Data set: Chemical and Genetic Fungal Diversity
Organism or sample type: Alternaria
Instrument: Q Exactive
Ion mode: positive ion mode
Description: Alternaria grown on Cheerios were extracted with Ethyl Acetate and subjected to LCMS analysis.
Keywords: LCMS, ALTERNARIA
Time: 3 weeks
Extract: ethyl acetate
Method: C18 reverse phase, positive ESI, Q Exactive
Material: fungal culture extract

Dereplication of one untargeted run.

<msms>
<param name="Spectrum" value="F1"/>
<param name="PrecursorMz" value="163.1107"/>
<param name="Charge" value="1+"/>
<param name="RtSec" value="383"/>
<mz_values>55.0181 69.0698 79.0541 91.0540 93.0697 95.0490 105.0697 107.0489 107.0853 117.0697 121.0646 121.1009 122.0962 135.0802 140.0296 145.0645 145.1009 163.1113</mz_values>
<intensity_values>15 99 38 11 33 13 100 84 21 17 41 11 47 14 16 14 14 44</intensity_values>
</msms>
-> Composition C11H15O+; not identified further.
Peak assignments: m/z 55.0181 C3H3O+ (C8H12 lost); m/z 69.0698 C5H9+ (C6H6O lost); m/z 79.0541 C6H7+ (C5H8O lost); m/z 91.0540 C7H7+ (C4H8O lost); m/z 93.0697 C7H9+ (C4H6O lost); m/z 95.0490 C6H7O+ (C5H8 lost); m/z 105.0697 C8H9+ (C3H6O lost); m/z 107.0489 C7H7O+ (C4H8 lost); m/z 107.0853 C8H11+ (C3H4O lost); m/z 117.0697 C9H9+ (C2H6O lost); m/z 121.0646 C8H9O+ (C3H6 lost); m/z 121.1009 C9H13+ (C2H2O lost); m/z 135.0802 C9H11O+ (C2H4 lost); m/z 145.1009 C11H13+ (H2O lost); m/z 163.1113 C11H15O+ precursor

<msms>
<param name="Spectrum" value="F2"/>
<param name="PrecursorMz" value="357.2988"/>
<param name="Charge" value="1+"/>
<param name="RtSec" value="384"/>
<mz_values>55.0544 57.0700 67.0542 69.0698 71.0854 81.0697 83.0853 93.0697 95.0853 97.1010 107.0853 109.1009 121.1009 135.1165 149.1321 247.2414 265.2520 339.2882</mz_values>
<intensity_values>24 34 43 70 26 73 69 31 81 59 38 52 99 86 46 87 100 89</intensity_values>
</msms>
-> MG 18:1, C21H40O4, [M+H]+ (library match).
Peak assignments: m/z 55.0544 C4H7+; m/z 57.0700 C4H9+; m/z 67.0542 C5H7+; m/z 69.0698 C5H9+; m/z 71.0854 C5H11+; m/z 81.0697 C6H9+; m/z 83.0853 C6H11+; m/z 93.0697 C7H9+; m/z 95.0853 C7H11+; m/z 97.1010 C7H13+; m/z 107.0853 C8H11+; m/z 109.1009 C8H13+; m/z 121.1009 C9H13+; m/z 135.1165 C10H15+; m/z 149.1321 C11H17+; m/z 247.2414 C18H31+ (C3H10O4 lost); m/z 265.2520 C18H33O+ (C3H8O3 lost); m/z 339.2882 C21H39O3+ (H2O lost)

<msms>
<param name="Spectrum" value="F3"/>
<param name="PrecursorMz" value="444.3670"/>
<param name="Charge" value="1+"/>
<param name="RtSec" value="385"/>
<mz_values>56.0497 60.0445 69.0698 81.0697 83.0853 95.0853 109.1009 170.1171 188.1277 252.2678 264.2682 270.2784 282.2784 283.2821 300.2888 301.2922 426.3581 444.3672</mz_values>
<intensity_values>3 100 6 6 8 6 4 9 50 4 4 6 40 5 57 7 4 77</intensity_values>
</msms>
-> Composition C25H50NO5+; not identified further.
Peak assignments: m/z 60.0445 C2H6NO+; m/z 69.0698 C5H9+; m/z 81.0697 C6H9+; m/z 83.0853 C6H11+; m/z 95.0853 C7H11+; m/z 170.1171 C9H16NO2+; m/z 188.1277 C9H18NO3+; m/z 252.2678 C17H34N+ (C8H16O5 lost); m/z 264.2682 C18H34N+ (C7H16O5 lost); m/z 270.2784 C17H36NO+ (C8H14O4 lost); m/z 282.2784 C18H36NO+ (C7H14O4 lost); m/z 300.2888 C18H38NO2+ (C7H12O3 lost); m/z 444.3672 C25H50NO5+ precursor

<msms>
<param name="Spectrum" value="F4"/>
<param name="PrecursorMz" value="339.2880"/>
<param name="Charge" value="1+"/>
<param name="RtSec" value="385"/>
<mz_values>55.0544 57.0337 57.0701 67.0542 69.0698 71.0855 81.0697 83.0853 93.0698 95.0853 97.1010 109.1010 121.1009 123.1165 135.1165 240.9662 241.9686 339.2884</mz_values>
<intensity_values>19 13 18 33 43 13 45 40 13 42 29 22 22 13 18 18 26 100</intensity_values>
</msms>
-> Composition C21H39O3+; not identified further. Co-elutes with F2, which gives this ion as a fragment: possibly formed in the source.
Peak assignments: m/z 55.0544 C4H7+; m/z 57.0337 C3H5O+; m/z 57.0701 C4H9+; m/z 67.0542 C5H7+; m/z 69.0698 C5H9+; m/z 71.0855 C5H11+; m/z 81.0697 C6H9+; m/z 83.0853 C6H11+; m/z 93.0698 C7H9+; m/z 95.0853 C7H11+; m/z 97.1010 C7H13+; m/z 109.1010 C8H13+; m/z 121.1009 C9H13+; m/z 123.1165 C9H15+; m/z 135.1165 C10H15+; m/z 339.2884 C21H39O3+ precursor

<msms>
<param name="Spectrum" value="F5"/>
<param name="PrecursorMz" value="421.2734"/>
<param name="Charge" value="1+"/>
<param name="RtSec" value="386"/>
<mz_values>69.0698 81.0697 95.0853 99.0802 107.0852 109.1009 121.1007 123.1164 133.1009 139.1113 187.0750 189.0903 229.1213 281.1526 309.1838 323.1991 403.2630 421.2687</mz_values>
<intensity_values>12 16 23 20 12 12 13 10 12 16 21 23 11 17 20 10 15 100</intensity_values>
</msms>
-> Unknown.

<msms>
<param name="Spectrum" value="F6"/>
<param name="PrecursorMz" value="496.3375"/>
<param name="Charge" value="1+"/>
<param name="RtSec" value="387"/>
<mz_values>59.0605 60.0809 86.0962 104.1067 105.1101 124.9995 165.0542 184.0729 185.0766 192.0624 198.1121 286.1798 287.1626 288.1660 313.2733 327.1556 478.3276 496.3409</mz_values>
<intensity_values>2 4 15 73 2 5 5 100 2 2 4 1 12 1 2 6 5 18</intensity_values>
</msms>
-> Lipid: LPC 16:0 (C24H50NO7P, [M+H]+). The spectrum gives chain length, not branching or attachment site.
Peak assignments: m/z 60.0809 C3H10N+; m/z 86.0962 C5H12N+; m/z 104.1067 C5H14NO+; m/z 124.9995 C2H6O4P+; m/z 165.0542 C9H9O3+; m/z 184.0729 C5H15NO4P+; m/z 327.1556 C13H28O7P+ (C11H23N lost); m/z 478.3276 C24H49NO6P+ (H2O lost); m/z 496.3409 C24H51NO7P+ precursor

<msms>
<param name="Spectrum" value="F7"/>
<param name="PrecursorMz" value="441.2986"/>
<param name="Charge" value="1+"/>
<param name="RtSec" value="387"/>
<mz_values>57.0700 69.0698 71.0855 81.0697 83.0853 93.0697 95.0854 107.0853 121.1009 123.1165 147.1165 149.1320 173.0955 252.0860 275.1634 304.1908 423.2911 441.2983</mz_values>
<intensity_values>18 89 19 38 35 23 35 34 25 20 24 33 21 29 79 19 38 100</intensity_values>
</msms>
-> Composition C28H41O4+; not identified further.
Peak assignments: m/z 57.0700 C4H9+; m/z 69.0698 C5H9+; m/z 71.0855 C5H11+; m/z 81.0697 C6H9+; m/z 83.0853 C6H11+; m/z 93.0697 C7H9+; m/z 95.0854 C7H11+; m/z 107.0853 C8H11+; m/z 121.1009 C9H13+; m/z 123.1165 C9H15+; m/z 147.1165 C11H15+; m/z 149.1320 C11H17+; m/z 173.0955 C12H13O+; m/z 275.1634 C17H23O3+ (C11H18O lost); m/z 441.2983 C28H41O4+ precursor

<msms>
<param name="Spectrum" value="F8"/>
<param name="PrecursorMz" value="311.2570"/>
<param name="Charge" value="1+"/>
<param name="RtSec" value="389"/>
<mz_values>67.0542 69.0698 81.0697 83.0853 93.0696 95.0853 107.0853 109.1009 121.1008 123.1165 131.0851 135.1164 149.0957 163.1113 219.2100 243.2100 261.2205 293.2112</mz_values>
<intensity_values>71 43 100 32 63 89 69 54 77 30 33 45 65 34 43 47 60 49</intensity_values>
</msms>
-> Composition C19H35O3+; not identified further.
Peak assignments: m/z 67.0542 C5H7+; m/z 69.0698 C5H9+; m/z 81.0697 C6H9+; m/z 83.0853 C6H11+; m/z 93.0696 C7H9+; m/z 95.0853 C7H11+; m/z 107.0853 C8H11+; m/z 109.1009 C8H13+; m/z 121.1008 C9H13+ (C10H22O3 lost); m/z 123.1165 C9H15+ (C10H20O3 lost); m/z 131.0851 C10H11+ (C9H24O3 lost); m/z 135.1164 C10H15+ (C9H20O3 lost); m/z 149.0957 C10H13O+ (C9H22O2 lost); m/z 163.1113 C11H15O+ (C8H20O2 lost); m/z 219.2100 C16H27+ (C3H8O3 lost); m/z 243.2100 C18H27+ (CH8O3 lost); m/z 261.2205 C18H29O+ (CH6O2 lost)

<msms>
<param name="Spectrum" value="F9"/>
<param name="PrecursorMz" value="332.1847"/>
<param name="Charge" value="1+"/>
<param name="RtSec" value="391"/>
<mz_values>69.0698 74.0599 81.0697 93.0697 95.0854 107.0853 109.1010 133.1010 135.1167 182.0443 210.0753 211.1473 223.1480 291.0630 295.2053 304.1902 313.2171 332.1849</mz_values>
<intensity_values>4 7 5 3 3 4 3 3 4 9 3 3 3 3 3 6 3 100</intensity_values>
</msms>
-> Composition C19H26NO4+; not identified further.
Peak assignments: m/z 69.0698 C5H9+; m/z 74.0599 C3H8NO+; m/z 81.0697 C6H9+; m/z 93.0697 C7H9+; m/z 95.0854 C7H11+; m/z 107.0853 C8H11+; m/z 109.1010 C8H13+; m/z 133.1010 C10H13+ (C9H13NO4 lost); m/z 135.1167 C10H15+ (C9H11NO4 lost); m/z 182.0443 C8H8NO4+ (C11H18 lost); m/z 210.0753 C10H12NO4+ (C9H14 lost); m/z 211.1473 C16H19+ (C3H7NO4 lost); m/z 223.1480 C17H19+ (C2H7NO4 lost); m/z 304.1902 C18H26NO3+ (CO lost); m/z 332.1849 C19H26NO4+ precursor

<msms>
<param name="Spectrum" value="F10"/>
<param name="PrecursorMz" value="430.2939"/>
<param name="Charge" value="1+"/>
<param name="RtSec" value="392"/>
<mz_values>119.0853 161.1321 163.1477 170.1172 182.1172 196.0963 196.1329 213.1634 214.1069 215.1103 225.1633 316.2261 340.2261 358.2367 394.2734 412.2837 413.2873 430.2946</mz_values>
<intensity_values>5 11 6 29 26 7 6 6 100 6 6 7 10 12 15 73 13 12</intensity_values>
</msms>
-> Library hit: Cn1c(O)c(C(=O)C2C3C(C)CC(C)CC3C=CC2C2(C)OC2C)c(O)c1C(C)CC; C26H39NO4; [M+H]+.
Peak assignments: m/z 119.0853 C9H11+; m/z 161.1321 C12H17+; m/z 163.1477 C12H19+; m/z 170.1172 C9H16NO2+; m/z 182.1172 C10H16NO2+; m/z 196.0963 C10H14NO3+; m/z 196.1329 C11H18NO2+; m/z 213.1634 C16H21+; m/z 214.1069 C10H16NO4+; m/z 225.1633 C17H21+; m/z 316.2261 C20H30NO2+ (C6H10O2 lost); m/z 340.2261 C22H30NO2+ (C4H10O2 lost); m/z 358.2367 C22H32NO3+ (C4H8O lost); m/z 394.2734 C26H36NO2+ (2 H2O lost); m/z 412.2837 C26H38NO3+ (H2O lost); m/z 430.2946 C26H40NO4+ precursor

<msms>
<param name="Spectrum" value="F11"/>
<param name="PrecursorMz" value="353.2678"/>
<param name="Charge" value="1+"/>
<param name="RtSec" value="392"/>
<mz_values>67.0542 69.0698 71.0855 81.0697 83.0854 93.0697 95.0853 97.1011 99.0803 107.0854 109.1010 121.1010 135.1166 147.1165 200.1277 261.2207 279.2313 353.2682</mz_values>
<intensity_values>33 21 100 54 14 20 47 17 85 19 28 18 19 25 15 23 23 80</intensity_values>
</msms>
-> Composition C21H37O4+; not identified further.
Peak assignments: m/z 67.0542 C5H7+; m/z 69.0698 C5H9+; m/z 71.0855 C5H11+; m/z 81.0697 C6H9+; m/z 83.0854 C6H11+; m/z 93.0697 C7H9+; m/z 95.0853 C7H11+; m/z 97.1011 C7H13+; m/z 99.0803 C6H11O+; m/z 107.0854 C8H11+; m/z 109.1010 C8H13+; m/z 121.1010 C9H13+; m/z 135.1166 C10H15+; m/z 147.1165 C11H15+; m/z 261.2207 C18H29O+ (C3H8O3 lost); m/z 279.2313 C18H31O2+ (C3H6O2 lost); m/z 353.2682 C21H37O4+ precursor

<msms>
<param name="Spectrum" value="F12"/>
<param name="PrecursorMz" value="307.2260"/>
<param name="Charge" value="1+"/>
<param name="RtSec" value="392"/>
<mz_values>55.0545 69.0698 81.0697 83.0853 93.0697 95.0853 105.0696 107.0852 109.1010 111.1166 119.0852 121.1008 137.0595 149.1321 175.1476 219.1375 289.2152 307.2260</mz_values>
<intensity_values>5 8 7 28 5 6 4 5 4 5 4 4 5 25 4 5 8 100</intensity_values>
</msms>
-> Composition C19H31O3+; not identified further.
Peak assignments: m/z 55.0545 C4H7+; m/z 69.0698 C5H9+; m/z 81.0697 C6H9+; m/z 83.0853 C6H11+; m/z 93.0697 C7H9+; m/z 95.0853 C7H11+; m/z 105.0696 C8H9+; m/z 107.0852 C8H11+; m/z 109.1010 C8H13+ (C11H18O3 lost); m/z 111.1166 C8H15+ (C11H16O3 lost); m/z 119.0852 C9H11+ (C10H20O3 lost); m/z 121.1008 C9H13+ (C10H18O3 lost); m/z 137.0595 C8H9O2+ (C11H22O lost); m/z 149.1321 C11H17+ (C8H14O3 lost); m/z 175.1476 C13H19+ (C6H12O3 lost); m/z 219.1375 C14H19O2+ (C5H12O lost); m/z 289.2152 C19H29O2+ (H2O lost); m/z 307.2260 C19H31O3+ precursor
